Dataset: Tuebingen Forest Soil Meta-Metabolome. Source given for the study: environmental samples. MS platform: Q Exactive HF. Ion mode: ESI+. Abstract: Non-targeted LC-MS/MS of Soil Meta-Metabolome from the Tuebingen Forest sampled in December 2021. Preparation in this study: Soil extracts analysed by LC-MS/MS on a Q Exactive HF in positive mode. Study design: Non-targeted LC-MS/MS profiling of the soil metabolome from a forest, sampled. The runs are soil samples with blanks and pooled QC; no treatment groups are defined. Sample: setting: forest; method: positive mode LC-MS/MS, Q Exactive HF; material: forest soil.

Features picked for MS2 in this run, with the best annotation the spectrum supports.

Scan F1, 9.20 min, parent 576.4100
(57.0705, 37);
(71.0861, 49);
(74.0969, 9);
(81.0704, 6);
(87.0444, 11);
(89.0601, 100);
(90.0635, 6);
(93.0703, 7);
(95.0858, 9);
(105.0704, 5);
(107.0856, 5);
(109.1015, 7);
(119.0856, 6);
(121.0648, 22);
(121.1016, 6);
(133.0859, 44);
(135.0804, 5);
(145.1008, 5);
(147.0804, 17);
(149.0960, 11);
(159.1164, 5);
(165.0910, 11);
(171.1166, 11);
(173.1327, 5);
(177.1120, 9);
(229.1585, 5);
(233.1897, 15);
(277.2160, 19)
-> Composition C30H58NO9+; not identified further.
Assigned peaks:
  57.0705 = C4H9+
  71.0861 = C5H11+
  81.0704 = C6H9+
  87.0444 = C4H7O2+
  89.0601 = C4H9O2+
  93.0703 = C7H9+
  95.0858 = C7H11+
  105.0704 = C8H9+
  107.0856 = C8H11+
  109.1015 = C8H13+
  119.0856 = C9H11+
  121.0648 = C8H9O+
  135.0804 = C9H11O+
  165.0910 = C10H13O2+
  177.1120 = C8H17O4+
  229.1585 = C16H21O+
  233.1897 = C16H25O+
  277.2160 = C18H29O2+

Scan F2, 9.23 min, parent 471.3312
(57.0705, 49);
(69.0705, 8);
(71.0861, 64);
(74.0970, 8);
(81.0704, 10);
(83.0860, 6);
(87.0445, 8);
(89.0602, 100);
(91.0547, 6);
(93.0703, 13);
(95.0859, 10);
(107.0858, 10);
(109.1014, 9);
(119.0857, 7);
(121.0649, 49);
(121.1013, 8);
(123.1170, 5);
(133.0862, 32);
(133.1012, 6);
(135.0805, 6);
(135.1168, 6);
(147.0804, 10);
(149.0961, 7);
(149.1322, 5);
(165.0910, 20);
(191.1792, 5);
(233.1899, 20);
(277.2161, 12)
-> C26H47O7+; most likely C26H46O7 as [M+H]+. No structure assigned.
Assigned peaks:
  57.0705 = C4H9+
  69.0705 = C5H9+
  71.0861 = C5H11+
  81.0704 = C6H9+
  83.0860 = C6H11+
  87.0445 = C4H7O2+
  91.0547 = C7H7+
  93.0703 = C7H9+
  95.0859 = C7H11+
  107.0858 = C8H11+
  109.1014 = C8H13+
  119.0857 = C9H11+
  121.0649 = C8H9O+
  135.0805 = C9H11O+
  149.1322 = C11H17+
  165.0910 = C10H13O2+
  191.1792 = C14H23+
  233.1899 = C16H25O+
  277.2161 = C18H29O2+
Structure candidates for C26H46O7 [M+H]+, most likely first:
  0.47 CC(C)(C)CC(C)(C)c1ccc(OCCOCCOCCOCCOCCOCCO)cc1
  0.04 CCCCCCCCc1ccc(OCCOCCOCCOCCOCCOCCO)cc1
  0.49 something else

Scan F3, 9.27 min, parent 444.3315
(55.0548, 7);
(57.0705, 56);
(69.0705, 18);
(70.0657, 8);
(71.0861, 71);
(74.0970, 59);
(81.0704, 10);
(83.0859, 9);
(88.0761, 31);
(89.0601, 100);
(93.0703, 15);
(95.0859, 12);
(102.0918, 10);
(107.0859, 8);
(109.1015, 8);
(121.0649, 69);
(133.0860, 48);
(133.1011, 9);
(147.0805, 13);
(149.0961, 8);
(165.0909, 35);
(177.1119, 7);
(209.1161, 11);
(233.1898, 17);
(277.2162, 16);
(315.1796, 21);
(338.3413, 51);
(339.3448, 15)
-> Composition C24H46NO6+; not identified further.
Assigned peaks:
  55.0548 = C4H7+
  57.0705 = C4H9+
  69.0705 = C5H9+
  71.0861 = C5H11+
  81.0704 = C6H9+
  83.0859 = C6H11+
  93.0703 = C7H9+
  95.0859 = C7H11+
  107.0859 = C8H11+
  109.1015 = C8H13+
  121.0649 = C8H9O+
  165.0909 = C10H13O2+
  233.1898 = C16H25O+
  338.3413 = C22H44NO+

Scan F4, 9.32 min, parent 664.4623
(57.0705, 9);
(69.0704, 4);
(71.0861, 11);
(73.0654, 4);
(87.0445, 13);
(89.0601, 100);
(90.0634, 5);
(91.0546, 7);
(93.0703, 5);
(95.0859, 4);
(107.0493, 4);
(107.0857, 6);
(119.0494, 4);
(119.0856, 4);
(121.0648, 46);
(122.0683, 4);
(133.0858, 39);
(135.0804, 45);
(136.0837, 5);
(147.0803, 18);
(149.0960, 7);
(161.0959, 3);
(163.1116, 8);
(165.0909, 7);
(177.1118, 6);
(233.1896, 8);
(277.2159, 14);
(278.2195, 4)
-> C34H66NO11+; most likely C34H62O11 as [M+NH4]+. No structure assigned.
Assigned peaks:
  57.0705 = C4H9+
  71.0861 = C5H11+
  73.0654 = C4H9O+
  87.0445 = C4H7O2+
  89.0601 = C4H9O2+
  91.0546 = C7H7+
  93.0703 = C7H9+
  107.0857 = C8H11+
  119.0494 = C8H7O+
  121.0648 = C8H9O+
  135.0804 = C9H11O+
  163.1116 = C11H15O+
  165.0909 = C10H13O2+
  177.1118 = C8H17O4+
  233.1896 = C16H25O+
  277.2159 = C18H29O2+
Structure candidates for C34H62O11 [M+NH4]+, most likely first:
  0.48 Oxtoxynol-10, CC(C)(C)CC(C)(C)c1ccc(OCCOCCOCCOCCOCCOCCOCCOCCOCCOCCO)cc1
  0.10 CCCCCCCCc1ccc(OCCOCCOCCOCCOCCOCCOCCOCCOCCOCCO)cc1
  0.42 something else

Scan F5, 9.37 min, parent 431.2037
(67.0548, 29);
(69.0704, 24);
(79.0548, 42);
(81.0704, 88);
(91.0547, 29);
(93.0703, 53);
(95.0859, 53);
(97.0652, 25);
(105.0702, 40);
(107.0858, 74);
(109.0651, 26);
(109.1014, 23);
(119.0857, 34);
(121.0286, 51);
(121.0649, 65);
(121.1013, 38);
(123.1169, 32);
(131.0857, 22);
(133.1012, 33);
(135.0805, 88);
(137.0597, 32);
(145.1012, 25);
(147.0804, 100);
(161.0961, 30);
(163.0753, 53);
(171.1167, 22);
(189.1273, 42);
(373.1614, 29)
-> C22H32NaO7+; most likely C22H32O7 as [M+Na]+. No structure assigned.
Assigned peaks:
  67.0548 = C5H7+
  69.0704 = C5H9+
  79.0548 = C6H7+
  81.0704 = C6H9+
  91.0547 = C7H7+
  93.0703 = C7H9+
  95.0859 = C7H11+
  97.0652 = C6H9O+
  105.0702 = C8H9+
  107.0858 = C8H11+
  109.0651 = C7H9O+
  109.1014 = C8H13+
  119.0857 = C9H11+
  121.0286 = C7H5O2+
  121.0649 = C8H9O+
  135.0805 = C9H11O+
  137.0597 = C8H9O2+
  161.0961 = C11H13O+
  163.0753 = C10H11O2+
  189.1273 = C13H17O+

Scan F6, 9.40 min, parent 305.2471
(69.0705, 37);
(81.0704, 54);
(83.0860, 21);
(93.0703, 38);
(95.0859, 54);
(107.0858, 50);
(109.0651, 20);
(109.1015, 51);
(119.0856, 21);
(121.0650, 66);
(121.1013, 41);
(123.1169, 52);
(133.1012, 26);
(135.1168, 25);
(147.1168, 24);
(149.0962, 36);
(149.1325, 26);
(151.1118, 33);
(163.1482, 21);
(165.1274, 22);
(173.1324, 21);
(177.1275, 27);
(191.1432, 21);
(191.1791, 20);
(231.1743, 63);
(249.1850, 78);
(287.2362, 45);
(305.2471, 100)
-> Composition C20H33O2+; not identified further.
Assigned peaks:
  69.0705 = C5H9+
  81.0704 = C6H9+
  83.0860 = C6H11+
  93.0703 = C7H9+
  95.0859 = C7H11+
  107.0858 = C8H11+
  109.0651 = C7H9O+
  109.1015 = C8H13+
  119.0856 = C9H11+
  121.0650 = C8H9O+
  149.1325 = C11H17+
  151.1118 = C10H15O+
  163.1482 = C12H19+
  165.1274 = C11H17O+
  177.1275 = C12H17O+
  191.1432 = C13H19O+
  191.1791 = C14H23+
  231.1743 = C16H23O+ loss of C4H10O
  249.1850 = C16H25O2+ loss of C4H8
  305.2471 = precursor

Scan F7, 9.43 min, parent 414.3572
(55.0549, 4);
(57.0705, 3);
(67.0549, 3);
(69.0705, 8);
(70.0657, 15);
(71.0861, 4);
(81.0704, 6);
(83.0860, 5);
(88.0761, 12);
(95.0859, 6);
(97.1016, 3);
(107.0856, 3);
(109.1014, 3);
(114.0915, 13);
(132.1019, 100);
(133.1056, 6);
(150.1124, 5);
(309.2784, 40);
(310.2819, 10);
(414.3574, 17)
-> Composition C24H48NO4+; not identified further. Class: Fatty Acyls.
Assigned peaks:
  55.0549 = C4H7+
  69.0705 = C5H9+
  70.0657 = C4H8N+
  81.0704 = C6H9+
  83.0860 = C6H11+
  88.0761 = C4H10NO+
  95.0859 = C7H11+
  114.0915 = C6H12NO+
  132.1019 = C6H14NO2+
  150.1124 = C6H16NO3+
  309.2784 = C20H37O2+
  414.3574 = precursor

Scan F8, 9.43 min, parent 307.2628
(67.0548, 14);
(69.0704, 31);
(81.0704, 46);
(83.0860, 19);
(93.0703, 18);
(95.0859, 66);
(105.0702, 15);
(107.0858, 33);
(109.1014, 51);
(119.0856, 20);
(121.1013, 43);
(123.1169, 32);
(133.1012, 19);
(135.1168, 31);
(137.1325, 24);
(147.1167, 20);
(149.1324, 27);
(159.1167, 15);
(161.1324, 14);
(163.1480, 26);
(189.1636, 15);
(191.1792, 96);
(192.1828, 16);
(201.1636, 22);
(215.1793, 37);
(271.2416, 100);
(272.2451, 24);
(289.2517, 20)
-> Composition C20H35O2+; not identified further.
Assigned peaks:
  67.0548 = C5H7+
  69.0704 = C5H9+
  81.0704 = C6H9+
  83.0860 = C6H11+
  93.0703 = C7H9+
  95.0859 = C7H11+
  105.0702 = C8H9+
  107.0858 = C8H11+
  109.1014 = C8H13+
  119.0856 = C9H11+
  137.1325 = C10H17+
  149.1324 = C11H17+
  161.1324 = C12H17+
  163.1480 = C12H19+
  189.1636 = C14H21+
  191.1792 = C14H23+
  271.2416 = C20H31+ loss of 2 H2O

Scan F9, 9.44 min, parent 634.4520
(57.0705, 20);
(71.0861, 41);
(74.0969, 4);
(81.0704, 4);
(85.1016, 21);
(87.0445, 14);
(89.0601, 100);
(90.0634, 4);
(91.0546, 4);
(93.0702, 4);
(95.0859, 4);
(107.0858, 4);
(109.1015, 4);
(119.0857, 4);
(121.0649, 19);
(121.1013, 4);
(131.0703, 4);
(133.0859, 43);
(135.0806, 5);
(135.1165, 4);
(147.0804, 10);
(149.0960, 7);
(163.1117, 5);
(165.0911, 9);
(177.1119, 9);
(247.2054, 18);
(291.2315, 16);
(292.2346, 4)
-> Nonoxynol-9, CCCCCCCCCc1ccc(OCCOCCOCCOCCOCCOCCOCCOCCOCCO)cc1 or a close isomer (C33H60O10, [M+NH4]+).
Assigned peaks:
  57.0705 = C4H9+
  71.0861 = C5H11+
  85.1016 = C6H13+
  87.0445 = C4H7O2+
  89.0601 = C4H9O2+
  93.0702 = C7H9+
  95.0859 = C7H11+
  107.0858 = C8H11+
  109.1015 = C8H13+
  119.0857 = C9H11+
  121.0649 = C8H9O+
  135.0806 = C9H11O+
  163.1117 = C11H15O+
  165.0911 = C10H13O2+
  177.1119 = C8H17O4+
  247.2054 = C17H27O+
  291.2315 = C19H31O2+
Structure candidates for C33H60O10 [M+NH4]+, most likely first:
  0.47 Nonoxynol-9, CCCCCCCCCc1ccc(OCCOCCOCCOCCOCCOCCOCCOCCOCCO)cc1
  0.07 CCC(C)CC(C)(CC)c1ccc(OCCOCCOCCOCCOCCOCCOCCOCCOCCO)cc1
  0.05 CCC(C)CCC(CC)c1ccc(OCCOCCOCCOCCOCCOCCOCCOCCOCCO)cc1
  0.04 CCCCCCC(C)(C)c1ccc(OCCOCCOCCOCCOCCOCCOCCOCCOCCO)cc1
  0.37 something else

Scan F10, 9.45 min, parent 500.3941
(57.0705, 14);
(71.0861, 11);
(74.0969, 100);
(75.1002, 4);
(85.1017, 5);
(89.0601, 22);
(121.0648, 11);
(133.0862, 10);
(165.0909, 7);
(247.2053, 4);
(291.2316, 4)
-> Composition C28H54NO6+; not identified further.
Assigned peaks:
  57.0705 = C4H9+
  71.0861 = C5H11+
  85.1017 = C6H13+
  121.0648 = C8H9O+
  165.0909 = C10H13O2+

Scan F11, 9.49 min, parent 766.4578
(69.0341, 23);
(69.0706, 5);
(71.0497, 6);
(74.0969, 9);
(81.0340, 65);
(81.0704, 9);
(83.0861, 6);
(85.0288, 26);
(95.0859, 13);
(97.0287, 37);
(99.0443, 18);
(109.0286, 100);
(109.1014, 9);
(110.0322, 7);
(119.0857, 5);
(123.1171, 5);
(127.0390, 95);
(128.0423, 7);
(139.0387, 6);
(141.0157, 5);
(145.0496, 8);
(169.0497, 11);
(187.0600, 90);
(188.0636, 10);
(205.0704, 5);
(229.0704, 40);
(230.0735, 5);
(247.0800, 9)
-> C37H68NO15+; most likely C37H64O15 as [M+NH4]+. No structure assigned.
Assigned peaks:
  69.0341 = C4H5O+
  69.0706 = C5H9+
  71.0497 = C4H7O+
  81.0340 = C5H5O+
  81.0704 = C6H9+
  83.0861 = C6H11+
  85.0288 = C4H5O2+
  95.0859 = C7H11+
  97.0287 = C5H5O2+
  99.0443 = C5H7O2+
  109.0286 = C6H5O2+
  109.1014 = C8H13+
  119.0857 = C9H11+
  127.0390 = C6H7O3+
  139.0387 = C7H7O3+
  145.0496 = C6H9O4+
  169.0497 = C8H9O4+
  187.0600 = C8H11O5+
  205.0704 = C8H13O6+
  229.0704 = C10H13O6+

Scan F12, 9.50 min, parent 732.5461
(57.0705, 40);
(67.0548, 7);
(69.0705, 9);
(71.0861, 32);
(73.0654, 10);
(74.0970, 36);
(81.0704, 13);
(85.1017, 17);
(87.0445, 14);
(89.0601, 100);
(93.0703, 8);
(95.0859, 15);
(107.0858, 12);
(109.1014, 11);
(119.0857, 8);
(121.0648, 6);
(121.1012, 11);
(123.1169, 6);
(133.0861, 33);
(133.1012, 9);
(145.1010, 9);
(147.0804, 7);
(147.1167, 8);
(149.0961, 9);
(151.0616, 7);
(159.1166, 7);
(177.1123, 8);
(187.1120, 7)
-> Composition C36H78NO13+; not identified further. Class: Organooxygen compounds.
Assigned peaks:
  57.0705 = C4H9+
  67.0548 = C5H7+
  69.0705 = C5H9+
  71.0861 = C5H11+
  73.0654 = C4H9O+
  81.0704 = C6H9+
  85.1017 = C6H13+
  87.0445 = C4H7O2+
  89.0601 = C4H9O2+
  93.0703 = C7H9+
  95.0859 = C7H11+
  107.0858 = C8H11+
  109.1014 = C8H13+
  119.0857 = C9H11+
  121.0648 = C8H9O+
  177.1123 = C8H17O4+
  187.1120 = C13H15O+

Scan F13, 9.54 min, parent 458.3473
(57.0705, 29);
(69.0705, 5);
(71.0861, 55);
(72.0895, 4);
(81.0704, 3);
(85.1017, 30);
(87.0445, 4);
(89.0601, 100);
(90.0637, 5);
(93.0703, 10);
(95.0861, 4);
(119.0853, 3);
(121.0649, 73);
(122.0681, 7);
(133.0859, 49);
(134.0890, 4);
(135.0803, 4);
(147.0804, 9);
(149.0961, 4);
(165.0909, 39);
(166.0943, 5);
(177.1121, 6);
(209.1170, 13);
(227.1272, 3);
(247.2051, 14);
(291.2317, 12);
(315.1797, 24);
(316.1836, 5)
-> C25H48NO6+; most likely C25H44O6 as [M+NH4]+. No structure assigned.
Assigned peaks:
  57.0705 = C4H9+
  69.0705 = C5H9+
  71.0861 = C5H11+
  85.1017 = C6H13+
  87.0445 = C4H7O2+
  93.0703 = C7H9+
  121.0649 = C8H9O+
  135.0803 = C9H11O+
  165.0909 = C10H13O2+
  209.1170 = C12H17O3+
  247.2051 = C17H27O+
  315.1797 = C16H27O6+
Structure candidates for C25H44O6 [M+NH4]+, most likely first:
  0.15 CCCCCCC(C)(C)c1ccc(OCCOCCOCCOCCOCCO)cc1
  0.12 CCCCCCCCCc1ccc(OCCOCCOCCOCCOCCO)cc1
  0.73 something else

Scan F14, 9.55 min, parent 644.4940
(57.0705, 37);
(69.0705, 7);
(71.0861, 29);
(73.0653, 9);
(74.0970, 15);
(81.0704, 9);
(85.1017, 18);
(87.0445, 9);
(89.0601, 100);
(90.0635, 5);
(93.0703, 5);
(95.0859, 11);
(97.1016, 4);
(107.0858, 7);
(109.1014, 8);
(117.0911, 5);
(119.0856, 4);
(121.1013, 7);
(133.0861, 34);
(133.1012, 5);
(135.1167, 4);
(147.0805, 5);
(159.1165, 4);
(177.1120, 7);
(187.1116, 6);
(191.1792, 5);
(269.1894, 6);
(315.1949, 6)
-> C32H70NO11+; most likely C32H66O11 as [M+NH4]+. No structure assigned. Class: Organooxygen compounds.
Assigned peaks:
  57.0705 = C4H9+
  69.0705 = C5H9+
  71.0861 = C5H11+
  73.0653 = C4H9O+
  81.0704 = C6H9+
  85.1017 = C6H13+
  87.0445 = C4H7O2+
  89.0601 = C4H9O2+
  93.0703 = C7H9+
  95.0859 = C7H11+
  97.1016 = C7H13+
  107.0858 = C8H11+
  109.1014 = C8H13+
  117.0911 = C6H13O2+
  119.0856 = C9H11+
  177.1120 = C8H17O4+
  187.1116 = C13H15O+
  191.1792 = C14H23+
  269.1894 = C19H25O+
Structure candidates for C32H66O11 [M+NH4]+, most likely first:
  0.53 CCCCCCCCCCCCOCCOCCOCCOCCOCCOCCOCCOCCOCCOCCO
  0.47 something else

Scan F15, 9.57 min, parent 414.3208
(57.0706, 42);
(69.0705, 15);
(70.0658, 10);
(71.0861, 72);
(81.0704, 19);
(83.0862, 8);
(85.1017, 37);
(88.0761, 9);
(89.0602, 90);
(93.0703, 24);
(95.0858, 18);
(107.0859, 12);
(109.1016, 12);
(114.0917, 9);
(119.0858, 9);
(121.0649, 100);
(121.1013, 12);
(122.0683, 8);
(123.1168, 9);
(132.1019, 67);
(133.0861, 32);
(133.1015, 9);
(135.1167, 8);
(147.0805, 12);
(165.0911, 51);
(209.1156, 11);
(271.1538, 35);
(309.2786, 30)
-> Composition C23H44NO5+; not identified further.
Assigned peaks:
  57.0706 = C4H9+
  69.0705 = C5H9+
  71.0861 = C5H11+
  81.0704 = C6H9+
  83.0862 = C6H11+
  85.1017 = C6H13+
  93.0703 = C7H9+
  95.0858 = C7H11+
  107.0859 = C8H11+
  109.1016 = C8H13+
  119.0858 = C9H11+
  121.0649 = C8H9O+
  165.0911 = C10H13O2+
  271.1538 = C14H23O5+
  309.2786 = C20H37O2+

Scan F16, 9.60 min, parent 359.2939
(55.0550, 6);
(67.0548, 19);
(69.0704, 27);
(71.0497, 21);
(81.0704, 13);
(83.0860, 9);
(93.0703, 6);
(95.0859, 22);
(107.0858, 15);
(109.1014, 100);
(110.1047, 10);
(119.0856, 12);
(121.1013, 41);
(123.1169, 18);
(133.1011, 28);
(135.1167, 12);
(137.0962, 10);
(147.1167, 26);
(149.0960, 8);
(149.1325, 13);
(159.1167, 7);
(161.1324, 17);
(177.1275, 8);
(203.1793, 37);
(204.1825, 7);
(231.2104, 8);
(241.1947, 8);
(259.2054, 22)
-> Composition C24H39O2+; not identified further.
Assigned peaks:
  55.0550 = C4H7+
  67.0548 = C5H7+
  69.0704 = C5H9+
  71.0497 = C4H7O+
  81.0704 = C6H9+
  83.0860 = C6H11+
  93.0703 = C7H9+
  95.0859 = C7H11+
  107.0858 = C8H11+
  109.1014 = C8H13+
  119.0856 = C9H11+
  137.0962 = C9H13O+
  149.1325 = C11H17+
  161.1324 = C12H17+
  177.1275 = C12H17O+
  203.1793 = C15H23+
  231.2104 = C17H27+
  241.1947 = C18H25+
  259.2054 = C18H27O+

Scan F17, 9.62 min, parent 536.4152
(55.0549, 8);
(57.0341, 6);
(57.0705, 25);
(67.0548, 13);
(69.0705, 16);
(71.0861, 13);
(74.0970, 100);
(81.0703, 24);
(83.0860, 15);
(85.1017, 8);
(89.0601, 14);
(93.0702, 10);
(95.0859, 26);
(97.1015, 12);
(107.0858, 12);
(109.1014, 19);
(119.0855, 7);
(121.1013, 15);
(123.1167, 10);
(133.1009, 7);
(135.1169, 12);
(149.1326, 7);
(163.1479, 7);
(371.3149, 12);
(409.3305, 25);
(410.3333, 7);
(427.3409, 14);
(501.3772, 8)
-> Composition C28H58NO8+; not identified further. Class: Glycerolipids.
Assigned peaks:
  55.0549 = C4H7+
  57.0341 = C3H5O+
  57.0705 = C4H9+
  67.0548 = C5H7+
  69.0705 = C5H9+
  71.0861 = C5H11+
  81.0703 = C6H9+
  83.0860 = C6H11+
  85.1017 = C6H13+
  93.0702 = C7H9+
  95.0859 = C7H11+
  97.1015 = C7H13+
  107.0858 = C8H11+
  109.1014 = C8H13+
  119.0855 = C9H11+
  149.1326 = C11H17+
  163.1479 = C12H19+

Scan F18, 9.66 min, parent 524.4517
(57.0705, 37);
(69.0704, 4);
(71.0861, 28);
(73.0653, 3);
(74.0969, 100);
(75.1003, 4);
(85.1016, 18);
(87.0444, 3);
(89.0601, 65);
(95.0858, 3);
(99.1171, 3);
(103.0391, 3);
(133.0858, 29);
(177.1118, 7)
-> Composition C28H62NO7+; not identified further. Class: Organooxygen compounds.
Assigned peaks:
  57.0705 = C4H9+
  69.0704 = C5H9+
  71.0861 = C5H11+
  85.1016 = C6H13+

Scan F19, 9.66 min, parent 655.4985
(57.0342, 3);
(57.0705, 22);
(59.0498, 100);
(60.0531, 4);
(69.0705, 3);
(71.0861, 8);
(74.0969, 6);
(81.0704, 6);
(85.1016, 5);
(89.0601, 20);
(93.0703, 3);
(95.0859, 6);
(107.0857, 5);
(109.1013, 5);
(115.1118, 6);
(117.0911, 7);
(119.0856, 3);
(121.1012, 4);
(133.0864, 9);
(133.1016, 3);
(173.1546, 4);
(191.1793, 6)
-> Composition C34H71O11+; not identified further. Class: Organooxygen compounds.
Assigned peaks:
  57.0705 = C4H9+
  59.0498 = C3H7O+
  71.0861 = C5H11+
  81.0704 = C6H9+
  85.1016 = C6H13+
  89.0601 = C4H9O2+
  95.0859 = C7H11+
  107.0857 = C8H11+
  109.1013 = C8H13+
  115.1118 = C7H15O+
  117.0911 = C6H13O2+
  173.1546 = C10H21O2+
  191.1793 = C14H23+

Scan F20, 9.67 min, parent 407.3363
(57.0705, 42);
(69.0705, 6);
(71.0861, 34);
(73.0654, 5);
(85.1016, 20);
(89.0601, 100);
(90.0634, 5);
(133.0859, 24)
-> Laureth-5, C22H46O6, [M+H]+, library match (level 2). SMILES CCCCCCCCCCCCOCCOCCOCCOCCOCCO Chain, branch and double-bond positions are not determined.
Assigned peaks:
  57.0705 = C4H9+
  69.0705 = C5H9+
  71.0861 = C5H11+
  73.0654 = C4H9O+
  85.1016 = C6H13+

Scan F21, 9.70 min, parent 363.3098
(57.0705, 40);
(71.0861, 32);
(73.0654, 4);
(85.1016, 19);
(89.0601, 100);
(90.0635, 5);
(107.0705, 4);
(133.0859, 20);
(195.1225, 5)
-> Putatively 3,6,9,12-Tetraoxatetracosan-1-ol (C20H42O5, [M+H]+): CCCCCCCCCCCCOCCOCCOCCOCCO The spectrum does not place double bonds or branches.
Assigned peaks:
  57.0705 = C4H9+
  71.0861 = C5H11+
  73.0654 = C4H9O+
  85.1016 = C6H13+
  107.0705 = C4H11O3+
  195.1225 = C8H19O5+

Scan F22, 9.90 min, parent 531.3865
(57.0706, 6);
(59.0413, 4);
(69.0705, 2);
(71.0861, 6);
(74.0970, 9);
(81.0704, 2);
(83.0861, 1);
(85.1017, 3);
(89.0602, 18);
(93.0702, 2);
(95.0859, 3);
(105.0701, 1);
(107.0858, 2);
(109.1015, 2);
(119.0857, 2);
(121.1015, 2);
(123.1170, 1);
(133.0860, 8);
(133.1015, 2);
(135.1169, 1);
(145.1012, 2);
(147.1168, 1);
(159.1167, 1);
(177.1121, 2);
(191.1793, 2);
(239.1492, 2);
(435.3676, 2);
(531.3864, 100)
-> C27H56NaO8+; most likely C27H56O8 as [M+Na]+. No structure assigned. Class: Organooxygen compounds. This ion alone may not settle the call.
Assigned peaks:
  57.0706 = C4H9+
  69.0705 = C5H9+
  71.0861 = C5H11+
  81.0704 = C6H9+
  83.0861 = C6H11+
  85.1017 = C6H13+
  93.0702 = C7H9+
  95.0859 = C7H11+
  105.0701 = C8H9+
  107.0858 = C8H11+
  109.1015 = C8H13+
  119.0857 = C9H11+
  191.1793 = C14H23+
  239.1492 = C10H23O6+
  435.3676 = C24H51O6+ loss of C3H5NaO2
  531.3864 = precursor
